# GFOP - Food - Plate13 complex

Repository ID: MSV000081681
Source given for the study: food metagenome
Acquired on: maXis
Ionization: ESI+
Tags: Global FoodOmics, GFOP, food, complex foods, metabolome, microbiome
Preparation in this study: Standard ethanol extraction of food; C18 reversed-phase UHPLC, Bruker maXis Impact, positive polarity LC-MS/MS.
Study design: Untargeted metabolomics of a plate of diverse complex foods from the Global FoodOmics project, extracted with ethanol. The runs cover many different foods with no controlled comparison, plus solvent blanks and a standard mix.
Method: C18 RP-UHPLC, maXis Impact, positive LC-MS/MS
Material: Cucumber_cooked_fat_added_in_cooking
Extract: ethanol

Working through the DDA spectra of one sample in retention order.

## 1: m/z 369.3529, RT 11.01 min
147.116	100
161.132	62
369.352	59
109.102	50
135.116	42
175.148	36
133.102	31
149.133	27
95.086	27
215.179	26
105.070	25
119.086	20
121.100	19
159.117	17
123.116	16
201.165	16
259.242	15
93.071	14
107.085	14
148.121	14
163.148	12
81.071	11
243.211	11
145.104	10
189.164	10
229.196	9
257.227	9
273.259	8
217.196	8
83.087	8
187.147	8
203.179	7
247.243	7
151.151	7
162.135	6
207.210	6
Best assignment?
Ion formula C27H45+; adduct and structure open. (p = 1.00).
Assigned peaks: 369.352: C27H45+ precursor | 273.259: C20H33+ (C7H12 lost) | 259.242: C19H31+ (C8H14 lost) | 257.227: C19H29+ (C8H16 lost) | 247.243: C18H31+ (C9H14 lost) | 243.211: C18H27+ (C9H18 lost) | 229.196: C17H25+ (C10H20 lost) | 217.196: C16H25+ (C11H20 lost) | 215.179: C16H23+ (C11H22 lost) | 207.210: C15H27+ (C12H18 lost) | 203.179: C15H23+ (C12H22 lost) | 201.165: C15H21+ (C12H24 lost) | 189.164: C14H21+ (C13H24 lost) | 187.147: C14H19+ (C13H26 lost) | 175.148: C13H19+ (C14H26 lost) | 163.148: C12H19+ | 161.132: C12H17+ | 159.117: C12H15+ | 149.133: C11H17+ | 147.116: C11H15+ | 135.116: C10H15+ | 133.102: C10H13+ | 123.116: C9H15+ | 121.100: C9H13+ | 119.086: C9H11+ | 109.102: C8H13+ | 107.085: C8H11+ | 105.070: C8H9+ | 95.086: C7H11+ | 93.071: C7H9+ | 83.087: C6H11+ | 81.071: C6H9+

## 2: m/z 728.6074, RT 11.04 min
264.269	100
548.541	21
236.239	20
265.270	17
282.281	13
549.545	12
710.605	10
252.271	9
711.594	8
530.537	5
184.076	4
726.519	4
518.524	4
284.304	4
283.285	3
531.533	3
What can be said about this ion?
Lipid: HexCer 18:1;O2/18:0 (C42H81NO8, [M+H]+).
Assigned peaks: 549.545: C40H69+ (C2H13NO8 lost) | 548.541: C36H70NO2+ (C6H12O6 lost) | 282.281: C18H36NO+ | 264.269: C18H34N+ | 252.271: C17H34N+ | 236.239: C16H30N+

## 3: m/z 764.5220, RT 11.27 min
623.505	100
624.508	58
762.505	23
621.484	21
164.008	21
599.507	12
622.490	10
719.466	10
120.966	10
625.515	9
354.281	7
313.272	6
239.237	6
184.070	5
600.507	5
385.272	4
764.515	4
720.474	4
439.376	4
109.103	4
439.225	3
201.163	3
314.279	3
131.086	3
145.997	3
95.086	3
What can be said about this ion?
Ion formula C43H75NO8P+; adduct and structure open. (p = 0.99).
Assigned peaks: 764.515: C43H75NO8P+ precursor | 719.466: C41H68O8P+ (C2H7N lost) | 624.508: C37H71NO4P+ (C6H4O4 lost) | 623.505: C41H67O4+ (C2H8NO4P lost) | 599.507: C39H67O4+ (C4H8NO4P lost) | 354.281: C24H36NO+ | 313.272: C19H37O3+ | 239.237: C16H31O+

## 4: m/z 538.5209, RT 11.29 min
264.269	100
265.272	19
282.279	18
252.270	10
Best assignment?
Head-group and chain ions give ceramide: Cer 18:1;O2/16:0, C34H67NO3, [M+H]+. Double-bond positions are not determined.
Assigned peaks: 282.279: C18H36NO+ | 264.269: C18H34N+ | 252.270: C17H34N+

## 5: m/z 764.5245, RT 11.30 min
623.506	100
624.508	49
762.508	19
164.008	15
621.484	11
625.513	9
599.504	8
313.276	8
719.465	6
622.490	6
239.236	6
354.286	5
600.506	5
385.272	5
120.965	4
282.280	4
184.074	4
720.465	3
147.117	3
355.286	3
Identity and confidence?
[M+H]+ of PE 38:6, C43H74NO8P (rule-based lipid annotation).
Assigned peaks: 719.465: C41H68O8P+ (C2H7N lost) | 623.506: C41H67O4+ (C2H8NO4P lost) | 600.506: C35H71NO4P+ (C8H4O4 lost) | 599.504: C39H67O4+ (C4H8NO4P lost) | 313.276: C19H37O3+ | 282.280: C18H36NO+ | 239.236: C16H31O+

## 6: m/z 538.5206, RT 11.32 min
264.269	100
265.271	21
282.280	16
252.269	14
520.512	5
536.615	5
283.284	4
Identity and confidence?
Head-group and chain ions give ceramide: Cer 18:1;O2/16:0, C34H67NO3, [M+H]+.
Assigned peaks: 520.512: C34H66NO2+ (H2O lost) | 282.280: C18H36NO+ | 264.269: C18H34N+ | 252.269: C17H34N+

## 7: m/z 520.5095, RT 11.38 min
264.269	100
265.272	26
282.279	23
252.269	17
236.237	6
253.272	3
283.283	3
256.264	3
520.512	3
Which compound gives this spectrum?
Level 3: Cer 18:1;O2/16:0 | C34H67NO3 | [M+H-H2O]+. Double-bond positions are not determined.
Assigned peaks: 520.512: C34H66NO2+ precursor | 282.279: C18H36NO+ | 264.269: C18H34N+ | 252.269: C17H34N+ | 236.237: C16H30N+

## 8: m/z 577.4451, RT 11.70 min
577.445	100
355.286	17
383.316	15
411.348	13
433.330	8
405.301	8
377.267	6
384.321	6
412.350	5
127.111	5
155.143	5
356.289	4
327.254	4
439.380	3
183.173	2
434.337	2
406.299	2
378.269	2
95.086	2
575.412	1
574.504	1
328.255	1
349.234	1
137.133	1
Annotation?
C33H62NaO6+; most likely C33H62O6 as [M+Na]+. No structure assigned. (p = 1.00).
Assigned peaks: 577.445: C33H62NaO6+ precursor | 433.330: C25H46NaO4+ (C8H16O2 lost) | 405.301: C23H42NaO4+ (C10H20O2 lost) | 377.267: C21H38NaO4+ | 349.234: C19H34NaO4+ | 183.173: C12H23O+ | 155.143: C10H19O+ | 137.133: C10H17+ | 127.111: C8H15O+ | 95.086: C7H11+

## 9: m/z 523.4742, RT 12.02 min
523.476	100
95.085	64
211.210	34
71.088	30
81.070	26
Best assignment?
Ion formula C33H63O4+; adduct and structure open. (p = 0.92).
Assigned peaks: 523.476: C33H63O4+ precursor | 95.085: C7H11+ | 81.070: C6H9+

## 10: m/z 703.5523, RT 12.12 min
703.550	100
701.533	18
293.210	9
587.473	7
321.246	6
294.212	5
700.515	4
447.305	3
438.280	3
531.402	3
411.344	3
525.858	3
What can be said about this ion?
No confident match or formula.

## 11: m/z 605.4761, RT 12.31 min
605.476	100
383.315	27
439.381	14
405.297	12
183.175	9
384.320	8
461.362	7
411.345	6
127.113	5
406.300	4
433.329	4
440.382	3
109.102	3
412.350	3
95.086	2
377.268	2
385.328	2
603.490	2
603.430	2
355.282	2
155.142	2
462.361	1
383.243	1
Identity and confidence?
C35H66NaO6+; most likely C35H66O6 as [M+Na]+. No structure assigned. (p = 0.99).
Assigned peaks: 605.476: C35H66NaO6+ precursor | 461.362: C27H50NaO4+ (C8H16O2 lost) | 433.329: C25H46NaO4+ (C10H20O2 lost) | 405.297: C23H42NaO4+ | 385.328: C23H45O4+ | 377.268: C21H38NaO4+ | 183.175: C12H23O+ | 155.142: C10H19O+ | 127.113: C8H15O+ | 109.102: C8H13+ | 95.086: C7H11+

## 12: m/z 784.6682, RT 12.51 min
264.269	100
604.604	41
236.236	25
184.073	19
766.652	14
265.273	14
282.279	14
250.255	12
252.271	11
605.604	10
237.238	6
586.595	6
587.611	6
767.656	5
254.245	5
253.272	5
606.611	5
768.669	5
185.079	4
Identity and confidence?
Level 3: HexCer 18:1;O2/22:0 | C46H89NO8 | [M+H]+. Double-bond positions are not determined.
Assigned peaks: 766.652: C46H88NO7+ (H2O lost) | 605.604: C44H77+ (C2H13NO8 lost) | 604.604: C40H78NO2+ (C6H12O6 lost) | 587.611: C41H79O+ (C5H11NO7 lost) | 586.595: C40H76NO+ (C6H14O7 lost) | 282.279: C18H36NO+ | 264.269: C18H34N+ | 254.245: C16H32NO+ | 252.271: C17H34N+ | 250.255: C17H32N+ | 236.236: C16H30N+

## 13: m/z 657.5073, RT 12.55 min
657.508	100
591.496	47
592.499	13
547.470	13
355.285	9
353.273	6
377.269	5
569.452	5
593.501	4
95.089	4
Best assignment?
C39H70NaO6+; most likely C39H70O6 as [M+Na]+. No structure assigned. (p = 0.92).
Assigned peaks: 657.508: C39H70NaO6+ precursor | 353.273: C21H37O4+

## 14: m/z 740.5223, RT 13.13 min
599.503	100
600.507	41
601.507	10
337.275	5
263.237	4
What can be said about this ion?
[M+H]+ of PE 36:4, C41H74NO8P (rule-based lipid annotation). Only the total of carbons and double bonds is known.
Assigned peaks: 599.503: C39H67O4+ (C2H8NO4P lost) | 337.275: C21H37O3+

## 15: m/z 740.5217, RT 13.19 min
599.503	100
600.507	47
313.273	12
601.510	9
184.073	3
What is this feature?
phosphatidylethanolamine; PE 36:4; C41H74NO8P; [M+H]+.
Assigned peaks: 599.503: C39H67O4+ (C2H8NO4P lost) | 313.273: C19H37O3+

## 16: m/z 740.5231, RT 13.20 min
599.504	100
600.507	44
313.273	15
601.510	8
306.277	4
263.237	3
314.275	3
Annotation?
PE 36:4, C41H74NO8P, [M+H]+; phosphatidylethanolamine by its class-specific fragments.
Assigned peaks: 599.504: C39H67O4+ (C2H8NO4P lost) | 313.273: C19H37O3+
